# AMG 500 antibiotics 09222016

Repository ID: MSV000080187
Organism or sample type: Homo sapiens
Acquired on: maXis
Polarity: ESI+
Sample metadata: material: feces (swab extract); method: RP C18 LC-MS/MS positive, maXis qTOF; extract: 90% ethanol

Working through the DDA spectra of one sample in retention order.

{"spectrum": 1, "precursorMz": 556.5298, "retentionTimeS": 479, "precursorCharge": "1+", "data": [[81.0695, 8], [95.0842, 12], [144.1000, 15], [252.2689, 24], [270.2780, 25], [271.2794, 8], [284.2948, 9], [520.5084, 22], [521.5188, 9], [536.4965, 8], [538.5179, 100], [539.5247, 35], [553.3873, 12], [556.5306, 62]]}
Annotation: Likely formula C34H69NO4 ([M+H]+, ion C34H70NO4+). Likely class: Sphingolipids.
Peak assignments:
81.0695 C6H9+
95.0842 C7H11+
270.2780 C17H36NO+
284.2948 C18H38NO+
520.5084 C34H66NO2+ loss of 2 H2O
538.5179 C34H68NO3+ loss of H2O
556.5306 C34H70NO4+ precursor

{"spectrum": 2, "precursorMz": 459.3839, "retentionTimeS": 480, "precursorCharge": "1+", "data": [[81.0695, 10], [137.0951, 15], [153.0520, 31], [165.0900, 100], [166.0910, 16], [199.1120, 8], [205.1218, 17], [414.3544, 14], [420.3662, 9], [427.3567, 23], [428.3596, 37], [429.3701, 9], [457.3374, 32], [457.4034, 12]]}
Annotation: Composition C30H51O3+; not identified further.
Chance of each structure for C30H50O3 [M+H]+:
CC(=O)C(C)CCCC(C)CCCC(C)CCCC1(C)CCc2c(C)c(O)c(C)c(C)c2O1: 19%
other: 81%
Peak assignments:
81.0695 C6H9+
137.0951 C9H13O+
165.0900 C10H13O2+
205.1218 C13H17O2+
427.3567 C29H47O2+ loss of CH4O
429.3701 C29H49O2+ loss of CH2O

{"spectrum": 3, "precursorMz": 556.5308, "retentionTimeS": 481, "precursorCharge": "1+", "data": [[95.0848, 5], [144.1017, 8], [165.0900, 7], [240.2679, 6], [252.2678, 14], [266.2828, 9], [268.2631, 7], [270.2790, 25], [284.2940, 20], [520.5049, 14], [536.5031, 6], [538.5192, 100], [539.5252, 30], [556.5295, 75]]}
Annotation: Likely formula C34H69NO4 ([M+H]+, ion C34H70NO4+). Likely class: Sphingolipids.
Peak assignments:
95.0848 C7H11+
144.1017 C7H14NO2+
165.0900 C10H13O2+
240.2679 C16H34N+
252.2678 C17H34N+
266.2828 C18H36N+
268.2631 C17H34NO+
270.2790 C17H36NO+
284.2940 C18H38NO+
520.5049 C34H66NO2+ loss of 2 H2O
538.5192 C34H68NO3+ loss of H2O
556.5295 C34H70NO4+ precursor

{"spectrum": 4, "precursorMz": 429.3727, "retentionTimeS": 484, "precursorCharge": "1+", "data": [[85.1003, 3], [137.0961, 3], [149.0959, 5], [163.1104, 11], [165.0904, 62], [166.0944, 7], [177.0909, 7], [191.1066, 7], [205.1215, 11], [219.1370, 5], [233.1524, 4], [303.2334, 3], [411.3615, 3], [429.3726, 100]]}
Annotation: Composition C29H49O2+; not identified further. Likely class: Prenol lipids.
Peak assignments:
85.1003 C6H13+
137.0961 C9H13O+
149.0959 C10H13O+
163.1104 C11H15O+
165.0904 C10H13O2+
177.0909 C11H13O2+
191.1066 C12H15O2+
205.1215 C13H17O2+
219.1370 C14H19O2+
233.1524 C15H21O2+
411.3615 C29H47O+ loss of H2O
429.3726 C29H49O2+ precursor

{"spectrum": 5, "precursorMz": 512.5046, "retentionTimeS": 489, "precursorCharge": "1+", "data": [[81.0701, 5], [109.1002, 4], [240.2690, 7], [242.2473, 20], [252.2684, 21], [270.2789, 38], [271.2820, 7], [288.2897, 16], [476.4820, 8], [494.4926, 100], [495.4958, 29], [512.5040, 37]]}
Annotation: Likely formula C32H65NO3 ([M+H]+, ion C32H66NO3+). Likely class: Sphingolipids.
Peak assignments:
81.0701 C6H9+
109.1002 C8H13+
242.2473 C15H32NO+
252.2684 C17H34N+
270.2789 C17H36NO+
288.2897 C17H38NO2+
476.4820 C32H62NO+ loss of 2 H2O
494.4926 C32H64NO2+ loss of H2O
512.5040 C32H66NO3+ precursor

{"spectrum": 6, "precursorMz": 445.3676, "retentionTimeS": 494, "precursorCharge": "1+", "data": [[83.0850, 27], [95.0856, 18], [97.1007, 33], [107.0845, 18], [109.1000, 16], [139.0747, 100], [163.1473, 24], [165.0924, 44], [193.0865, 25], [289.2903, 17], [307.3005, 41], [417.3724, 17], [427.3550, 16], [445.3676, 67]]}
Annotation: Composition C29H49O3+; not identified further.
Chance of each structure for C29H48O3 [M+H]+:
CC(=CCC1=C(C)C(=O)C2(C)OC2(C)C1=O)CCCC(C)CCCC(C)CCCC(C)C: 7%
Cc1c(C)c2c(c(C=O)c1O)CCC(C)(CCCC(C)CCCC(C)CCCC(C)C)O2: 4%
other: 89%
Peak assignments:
83.0850 C6H11+
95.0856 C7H11+
97.1007 C7H13+
107.0845 C8H11+
109.1000 C8H13+
139.0747 C8H11O2+
163.1473 C12H19+
417.3724 C28H49O2+ loss of CO
427.3550 C29H47O2+ loss of H2O
445.3676 C29H49O3+ precursor

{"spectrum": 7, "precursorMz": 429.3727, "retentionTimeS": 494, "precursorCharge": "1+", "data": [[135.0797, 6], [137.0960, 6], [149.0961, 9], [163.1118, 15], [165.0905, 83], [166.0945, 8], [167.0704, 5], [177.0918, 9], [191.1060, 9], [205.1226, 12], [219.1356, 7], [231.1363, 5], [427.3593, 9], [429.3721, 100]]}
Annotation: Composition C29H49O2+; not identified further. Likely class: Prenol lipids.
Peak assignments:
135.0797 C9H11O+
137.0960 C9H13O+
149.0961 C10H13O+
163.1118 C11H15O+
165.0905 C10H13O2+
191.1060 C12H15O2+
231.1363 C15H19O2+
429.3721 C29H49O2+ precursor

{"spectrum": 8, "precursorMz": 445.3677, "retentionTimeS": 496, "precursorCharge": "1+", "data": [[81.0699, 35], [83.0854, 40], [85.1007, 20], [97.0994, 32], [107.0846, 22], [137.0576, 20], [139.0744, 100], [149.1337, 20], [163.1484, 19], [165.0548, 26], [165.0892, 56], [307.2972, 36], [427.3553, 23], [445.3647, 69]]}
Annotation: Composition C29H49O3+; not identified further.
Peak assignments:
81.0699 C6H9+
83.0854 C6H11+
85.1007 C6H13+
107.0846 C8H11+
139.0744 C8H11O2+
163.1484 C12H19+
165.0548 C9H9O3+
307.2972 C21H39O+
427.3553 C29H47O2+ loss of H2O
445.3647 C29H49O3+ precursor

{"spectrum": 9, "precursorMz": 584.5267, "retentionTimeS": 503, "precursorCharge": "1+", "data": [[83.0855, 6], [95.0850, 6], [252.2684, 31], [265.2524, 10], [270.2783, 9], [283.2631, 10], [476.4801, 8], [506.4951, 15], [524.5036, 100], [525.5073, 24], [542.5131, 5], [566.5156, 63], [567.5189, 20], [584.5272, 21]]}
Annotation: Likely formula C35H69NO5 ([M+H]+, ion C35H70NO5+).
Peak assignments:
83.0855 C6H11+
95.0850 C7H11+
252.2684 C17H34N+
265.2524 C18H33O+
270.2783 C17H36NO+
283.2631 C18H35O2+
476.4801 C32H62NO+
524.5036 C33H66NO3+ loss of C2H4O2
542.5131 C33H68NO4+ loss of C2H2O
584.5272 C35H70NO5+ precursor

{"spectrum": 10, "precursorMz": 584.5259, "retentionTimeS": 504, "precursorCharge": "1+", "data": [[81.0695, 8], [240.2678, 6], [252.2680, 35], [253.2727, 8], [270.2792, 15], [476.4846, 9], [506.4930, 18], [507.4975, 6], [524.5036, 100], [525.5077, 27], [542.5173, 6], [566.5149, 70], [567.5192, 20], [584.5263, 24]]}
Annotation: Likely formula C35H69NO5 ([M+H]+, ion C35H70NO5+).
Peak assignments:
81.0695 C6H9+
240.2678 C16H34N+
252.2680 C17H34N+
270.2792 C17H36NO+
506.4930 C33H64NO2+ loss of C2H6O3
524.5036 C33H66NO3+ loss of C2H4O2
584.5263 C35H70NO5+ precursor

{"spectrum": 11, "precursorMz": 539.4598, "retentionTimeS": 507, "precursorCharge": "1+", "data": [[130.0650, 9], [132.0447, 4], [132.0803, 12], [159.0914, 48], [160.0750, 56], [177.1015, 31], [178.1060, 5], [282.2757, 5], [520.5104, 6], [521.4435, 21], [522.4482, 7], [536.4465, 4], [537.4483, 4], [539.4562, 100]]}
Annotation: Likely formula C35H58N2O2 ([M+H]+, ion C35H59N2O2+). Likely class: Indoles and derivatives.
Peak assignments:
130.0650 C9H8N+
132.0447 C8H6NO+
132.0803 C9H10N+
159.0914 C10H11N2+
160.0750 C10H10NO+
177.1015 C10H13N2O+
521.4435 C35H57N2O+ loss of H2O
539.4562 C35H59N2O2+ precursor

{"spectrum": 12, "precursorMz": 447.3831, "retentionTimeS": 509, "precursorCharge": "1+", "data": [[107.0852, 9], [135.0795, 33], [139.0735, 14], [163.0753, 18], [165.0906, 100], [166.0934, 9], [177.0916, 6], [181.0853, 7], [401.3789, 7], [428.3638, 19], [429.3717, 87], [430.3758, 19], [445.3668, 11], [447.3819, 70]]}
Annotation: Composition C29H51O3+; not identified further. Likely class: Prenol lipids.
Peak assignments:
107.0852 C8H11+
135.0795 C9H11O+
163.0753 C10H11O2+
165.0906 C10H13O2+
181.0853 C10H13O3+
428.3638 C29H48O2+•
429.3717 C29H49O2+ loss of H2O
447.3819 C29H51O3+ precursor

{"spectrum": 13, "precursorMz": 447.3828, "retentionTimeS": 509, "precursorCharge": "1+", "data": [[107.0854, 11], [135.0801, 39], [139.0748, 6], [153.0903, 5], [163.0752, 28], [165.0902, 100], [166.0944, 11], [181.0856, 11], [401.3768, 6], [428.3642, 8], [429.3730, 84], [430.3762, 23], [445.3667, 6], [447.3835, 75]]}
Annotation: Composition C29H51O3+; not identified further. Likely class: Prenol lipids.
Peak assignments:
107.0854 C8H11+
135.0801 C9H11O+
139.0748 C8H11O2+
153.0903 C9H13O2+
163.0752 C10H11O2+
165.0902 C10H13O2+
181.0856 C10H13O3+
401.3768 C28H49O+ loss of CH2O2
429.3730 C29H49O2+ loss of H2O
447.3835 C29H51O3+ precursor

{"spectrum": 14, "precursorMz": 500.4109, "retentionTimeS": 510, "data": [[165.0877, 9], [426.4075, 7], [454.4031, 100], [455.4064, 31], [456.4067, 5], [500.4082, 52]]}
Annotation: Not annotated.

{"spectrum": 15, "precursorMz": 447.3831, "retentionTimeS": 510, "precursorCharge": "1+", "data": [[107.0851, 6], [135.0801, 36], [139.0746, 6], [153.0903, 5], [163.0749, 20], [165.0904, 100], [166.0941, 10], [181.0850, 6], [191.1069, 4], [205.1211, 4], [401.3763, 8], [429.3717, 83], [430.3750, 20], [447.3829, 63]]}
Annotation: Composition C29H51O3+; not identified further. Likely class: Prenol lipids.
Peak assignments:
107.0851 C8H11+
135.0801 C9H11O+
139.0746 C8H11O2+
153.0903 C9H13O2+
163.0749 C10H11O2+
165.0904 C10H13O2+
181.0850 C10H13O3+
205.1211 C13H17O2+
401.3763 C28H49O+ loss of CH2O2
429.3717 C29H49O2+ loss of H2O
447.3829 C29H51O3+ precursor

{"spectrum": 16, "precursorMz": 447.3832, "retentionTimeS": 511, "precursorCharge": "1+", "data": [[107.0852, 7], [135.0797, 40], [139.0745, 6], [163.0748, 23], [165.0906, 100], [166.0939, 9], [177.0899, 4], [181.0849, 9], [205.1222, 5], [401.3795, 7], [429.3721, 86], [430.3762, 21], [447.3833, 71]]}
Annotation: Composition C29H51O3+; not identified further. Likely class: Prenol lipids.
Peak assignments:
107.0852 C8H11+
135.0797 C9H11O+
139.0745 C8H11O2+
163.0748 C10H11O2+
165.0906 C10H13O2+
177.0899 C11H13O2+
181.0849 C10H13O3+
205.1222 C13H17O2+
429.3721 C29H49O2+ loss of H2O
447.3833 C29H51O3+ precursor

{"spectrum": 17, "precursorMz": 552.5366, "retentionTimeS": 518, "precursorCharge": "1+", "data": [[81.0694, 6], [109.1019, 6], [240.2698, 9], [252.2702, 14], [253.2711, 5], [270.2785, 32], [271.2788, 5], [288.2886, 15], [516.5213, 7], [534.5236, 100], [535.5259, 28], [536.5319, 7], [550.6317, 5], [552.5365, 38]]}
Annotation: Likely formula C35H69NO3 ([M+H]+, ion C35H70NO3+). Likely class: Sphingolipids.
Peak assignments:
81.0694 C6H9+
270.2785 C17H36NO+
288.2886 C17H38NO2+
534.5236 C35H68NO2+ loss of H2O
552.5365 C35H70NO3+ precursor

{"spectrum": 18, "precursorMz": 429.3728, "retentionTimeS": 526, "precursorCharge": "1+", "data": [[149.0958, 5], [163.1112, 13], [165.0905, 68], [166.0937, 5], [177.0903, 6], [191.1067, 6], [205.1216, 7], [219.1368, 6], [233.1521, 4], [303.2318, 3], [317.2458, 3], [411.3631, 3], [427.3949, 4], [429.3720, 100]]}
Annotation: Composition C29H49O2+; not identified further. Likely class: Prenol lipids.
Peak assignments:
149.0958 C10H13O+
163.1112 C11H15O+
165.0905 C10H13O2+
177.0903 C11H13O2+
191.1067 C12H15O2+
205.1216 C13H17O2+
219.1368 C14H19O2+
233.1521 C15H21O2+
303.2318 C20H31O2+
317.2458 C21H33O2+
429.3720 C29H49O2+ precursor

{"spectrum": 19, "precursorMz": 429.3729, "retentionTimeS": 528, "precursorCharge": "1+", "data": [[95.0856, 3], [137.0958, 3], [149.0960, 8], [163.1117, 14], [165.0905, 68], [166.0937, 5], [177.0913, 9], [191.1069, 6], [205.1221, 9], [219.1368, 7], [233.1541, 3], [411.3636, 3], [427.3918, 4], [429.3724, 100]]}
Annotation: Composition C29H49O2+; not identified further. Likely class: Prenol lipids.
Peak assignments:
95.0856 C7H11+
137.0958 C9H13O+
149.0960 C10H13O+
163.1117 C11H15O+
165.0905 C10H13O2+
177.0913 C11H13O2+
191.1069 C12H15O2+
205.1221 C13H17O2+
219.1368 C14H19O2+
429.3724 C29H49O2+ precursor

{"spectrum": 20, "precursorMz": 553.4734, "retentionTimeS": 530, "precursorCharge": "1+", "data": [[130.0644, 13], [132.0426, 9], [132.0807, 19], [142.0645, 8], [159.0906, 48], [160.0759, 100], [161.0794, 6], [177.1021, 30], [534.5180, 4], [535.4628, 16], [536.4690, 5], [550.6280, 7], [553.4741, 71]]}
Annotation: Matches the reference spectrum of FA 26:1 amide of serotonin: C36H60N2O2, ion [M+H]+. Double-bond position and branching are not determined. (N-acyl amide).
Peak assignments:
130.0644 C9H8N+
132.0807 C9H10N+
142.0645 C10H8N+
159.0906 C10H11N2+
160.0759 C10H10NO+
177.1021 C10H13N2O+
553.4741 C36H61N2O2+ precursor

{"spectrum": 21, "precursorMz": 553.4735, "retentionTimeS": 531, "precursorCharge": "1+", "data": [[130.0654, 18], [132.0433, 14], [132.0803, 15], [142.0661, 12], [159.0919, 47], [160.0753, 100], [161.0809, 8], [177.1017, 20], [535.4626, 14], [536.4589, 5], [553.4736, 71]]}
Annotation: Lipid FA 26:1 amide of serotonin (C36H60N2O2, [M+H]+), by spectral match. (N-acyl amide).
Peak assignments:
130.0654 C9H8N+
132.0433 C8H6NO+
132.0803 C9H10N+
159.0919 C10H11N2+
160.0753 C10H10NO+
177.1017 C10H13N2O+
535.4626 C36H59N2O+ loss of H2O
553.4736 C36H61N2O2+ precursor

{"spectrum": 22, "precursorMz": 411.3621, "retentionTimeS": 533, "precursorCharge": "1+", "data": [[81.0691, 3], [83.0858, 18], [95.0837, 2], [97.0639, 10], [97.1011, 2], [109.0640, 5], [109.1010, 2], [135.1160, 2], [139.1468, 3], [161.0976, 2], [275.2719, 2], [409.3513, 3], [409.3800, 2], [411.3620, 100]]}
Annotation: Composition C29H47O+; not identified further. Likely class: Steroids and steroid derivatives.
Peak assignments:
81.0691 C6H9+
83.0858 C6H11+
97.0639 C6H9O+
97.1011 C7H13+
109.0640 C7H9O+
109.1010 C8H13+
135.1160 C10H15+
139.1468 C10H19+
275.2719 C20H35+
411.3620 C29H47O+ precursor

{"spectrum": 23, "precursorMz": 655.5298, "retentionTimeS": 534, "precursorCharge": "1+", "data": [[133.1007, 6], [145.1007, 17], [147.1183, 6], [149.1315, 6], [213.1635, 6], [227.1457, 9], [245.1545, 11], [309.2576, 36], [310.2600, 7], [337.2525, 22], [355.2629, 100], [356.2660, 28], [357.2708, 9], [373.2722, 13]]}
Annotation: Likely formula C42H70O5 ([M+H]+, ion C42H71O5+). Likely class: Steroids and steroid derivatives.
Chance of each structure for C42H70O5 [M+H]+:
12-keto lithocholic acid-oleic acid, CCCCCCCCC=CCCCCCCCC(=O)OC1CCC2(C)C(CCC3C2CC(=O)C2(C)C(C(C)CCC(=O)O)CCC32)C1 (in silico): 19%
other: 81%
Peak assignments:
133.1007 C10H13+
145.1007 C11H13+
149.1315 C11H17+
213.1635 C16H21+
309.2576 C23H33+
337.2525 C24H33O+
355.2629 C24H35O2+
373.2722 C24H37O3+

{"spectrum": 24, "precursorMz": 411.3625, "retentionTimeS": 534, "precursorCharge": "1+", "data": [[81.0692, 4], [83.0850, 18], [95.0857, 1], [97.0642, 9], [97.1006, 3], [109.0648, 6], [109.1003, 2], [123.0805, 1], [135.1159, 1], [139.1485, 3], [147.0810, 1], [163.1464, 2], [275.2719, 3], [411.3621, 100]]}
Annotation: Likely formula C29H46O ([M+H]+, ion C29H47O+).
Chance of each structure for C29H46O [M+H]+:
Stigmasta-4,22-dien-3-one, CCC(C=CC(C)C1CCC2C3CCC4=CC(=O)CCC4(C)C3CCC12C)C(C)C: 49%
C=C(C)C(C)(C)CCC(C)C1CCC2C3CCC4=CC(=O)CCC4(C)C3CCC12C: 4%
CCC(=CCC(C)C)C(C)C1CCC2C3CCC4=CC(=O)CCC4(C)C3CCC12C: 4%
other: 43%
Peak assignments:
81.0692 C6H9+
83.0850 C6H11+
95.0857 C7H11+
97.0642 C6H9O+
97.1006 C7H13+
109.0648 C7H9O+
109.1003 C8H13+
123.0805 C8H11O+
135.1159 C10H15+
139.1485 C10H19+
275.2719 C20H35+
411.3621 C29H47O+ precursor

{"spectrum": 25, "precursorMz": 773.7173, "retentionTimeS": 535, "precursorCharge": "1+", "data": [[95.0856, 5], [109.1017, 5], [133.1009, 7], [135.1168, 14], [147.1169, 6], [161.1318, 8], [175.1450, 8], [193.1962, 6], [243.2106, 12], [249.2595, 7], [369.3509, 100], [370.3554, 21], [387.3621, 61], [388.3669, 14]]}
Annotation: Composition C54H93O2+; not identified further.
Peak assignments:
95.0856 C7H11+
109.1017 C8H13+
133.1009 C10H13+
135.1168 C10H15+
147.1169 C11H15+
161.1318 C12H17+
243.2106 C18H27+
369.3509 C27H45+
387.3621 C27H47O+

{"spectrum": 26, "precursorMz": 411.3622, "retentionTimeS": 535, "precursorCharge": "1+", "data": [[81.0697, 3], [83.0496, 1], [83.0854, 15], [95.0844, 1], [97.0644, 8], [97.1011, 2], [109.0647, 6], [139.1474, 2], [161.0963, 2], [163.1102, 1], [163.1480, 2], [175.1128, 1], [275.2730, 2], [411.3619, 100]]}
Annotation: Likely formula C29H46O ([M+H]+, ion C29H47O+). Likely class: Steroids and steroid derivatives.
Chance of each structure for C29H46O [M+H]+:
Stigmasta-4,22-dien-3-one, CCC(C=CC(C)C1CCC2C3CCC4=CC(=O)CCC4(C)C3CCC12C)C(C)C: 49%
C=C(C)C(C)(C)CCC(C)C1CCC2C3CCC4=CC(=O)CCC4(C)C3CCC12C: 4%
CCC(=CCC(C)C)C(C)C1CCC2C3CCC4=CC(=O)CCC4(C)C3CCC12C: 4%
other: 43%
Peak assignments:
81.0697 C6H9+
83.0496 C5H7O+
83.0854 C6H11+
95.0844 C7H11+
97.0644 C6H9O+
97.1011 C7H13+
109.0647 C7H9O+
139.1474 C10H19+
161.0963 C11H13O+
163.1102 C11H15O+
163.1480 C12H19+
275.2730 C20H35+
411.3619 C29H47O+ precursor

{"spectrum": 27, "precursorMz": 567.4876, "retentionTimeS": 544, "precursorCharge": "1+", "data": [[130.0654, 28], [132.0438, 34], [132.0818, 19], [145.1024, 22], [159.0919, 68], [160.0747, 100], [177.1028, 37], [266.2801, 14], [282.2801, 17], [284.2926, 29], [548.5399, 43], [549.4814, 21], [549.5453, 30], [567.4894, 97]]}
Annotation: Composition C37H63N2O2+; not identified further. Likely class: Indoles and derivatives.
Peak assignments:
130.0654 C9H8N+
132.0438 C8H6NO+
159.0919 C10H11N2+
160.0747 C10H10NO+
284.2926 C18H38NO+
567.4894 C37H63N2O2+ precursor

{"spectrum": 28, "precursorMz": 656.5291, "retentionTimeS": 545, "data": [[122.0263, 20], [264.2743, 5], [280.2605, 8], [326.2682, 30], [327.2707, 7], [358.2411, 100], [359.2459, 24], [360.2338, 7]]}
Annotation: No confident match or formula.

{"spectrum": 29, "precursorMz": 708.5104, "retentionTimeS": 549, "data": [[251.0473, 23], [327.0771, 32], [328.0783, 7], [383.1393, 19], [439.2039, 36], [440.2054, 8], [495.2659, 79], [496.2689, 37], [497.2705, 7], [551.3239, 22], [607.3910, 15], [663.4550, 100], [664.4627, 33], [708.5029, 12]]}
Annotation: Unknown.

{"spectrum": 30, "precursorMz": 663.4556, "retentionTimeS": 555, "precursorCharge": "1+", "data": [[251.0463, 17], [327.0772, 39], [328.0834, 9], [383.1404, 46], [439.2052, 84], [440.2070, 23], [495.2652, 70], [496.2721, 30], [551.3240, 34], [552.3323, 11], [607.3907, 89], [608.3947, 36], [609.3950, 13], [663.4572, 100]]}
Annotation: Tris(2,4-di-tert-butylphenyl)phosphate, C42H63O4P, [M+H]+, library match (level 2). SMILES CC(C)(C)c1ccc(OP(=O)(Oc2ccc(C(C)(C)C)cc2C(C)(C)C)Oc2ccc(C(C)(C)C)cc2C(C)(C)C)c(C(C)(C)C)c1.
Peak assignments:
327.0772 C18H16O4P+
383.1404 C22H24O4P+
495.2652 C30H40O4P+
496.2721 C30H41O4P+•
552.3323 C34H49O4P+•
607.3907 C38H56O4P+ loss of C4H8
